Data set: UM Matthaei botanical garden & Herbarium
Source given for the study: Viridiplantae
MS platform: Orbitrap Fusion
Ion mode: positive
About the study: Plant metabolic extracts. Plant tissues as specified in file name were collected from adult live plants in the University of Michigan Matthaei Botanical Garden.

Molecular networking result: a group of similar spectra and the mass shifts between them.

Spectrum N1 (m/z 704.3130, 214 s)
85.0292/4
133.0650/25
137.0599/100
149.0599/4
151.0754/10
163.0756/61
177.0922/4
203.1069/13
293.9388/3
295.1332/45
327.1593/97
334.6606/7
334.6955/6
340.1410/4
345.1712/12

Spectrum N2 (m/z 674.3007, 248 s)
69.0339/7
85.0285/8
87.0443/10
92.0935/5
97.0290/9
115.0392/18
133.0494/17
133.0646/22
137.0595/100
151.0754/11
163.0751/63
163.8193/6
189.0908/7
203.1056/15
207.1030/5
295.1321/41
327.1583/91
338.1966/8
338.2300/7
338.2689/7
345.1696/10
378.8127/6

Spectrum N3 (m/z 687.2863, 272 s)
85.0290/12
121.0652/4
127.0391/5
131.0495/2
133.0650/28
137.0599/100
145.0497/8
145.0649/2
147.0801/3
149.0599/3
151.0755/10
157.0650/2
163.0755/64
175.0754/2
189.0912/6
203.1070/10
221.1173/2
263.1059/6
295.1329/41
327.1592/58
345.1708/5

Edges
N3 to N1: +17.0267, +H3N
N2 to N1: +30.0123, +CH2O

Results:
N3: Fragments: 327.1592 C20H23O4+, 163.0755 C10H11O2+, 137.0599 C8H9O2+. Level 2: Secoisolariciresinol diglucoside | C32H46O16 | [M+H]+ | O(C)c1cc(CC(COC2OC(CO)C(O)C(O)C2O)C(COC2OC(CO)C(O)C(O)C2O)Cc2ccc(O)c(OC)c2)ccc1O Stereochemistry is not determined.
N1: Ion C32H50NO16+, likely [M+NH4]+ of C32H46O16; structure open. Class: Lignan glycosides.
N2: Peaks explained: 327.1583 C20H23O4+, 295.1321 C19H19O3+, 163.0751 C10H11O2+, 137.0595 C8H9O2+, 133.0646 C9H9O+, 115.0392 C5H7O3+. Level 3: related to the [M+NH4]+ ion of Secoisolariciresinol diglucoside, COc1cc(CC(COC2OC(CO)C(O)C(O)C2O)C(COC2OC(CO)C(O)C(O)C2O)Cc2ccc(O)c(OC)c2)ccc1O, with -CH2O (-30.0106 Da). Ion C31H48NO15+, neutral C31H44O15. Treat the relationship as a lead only.
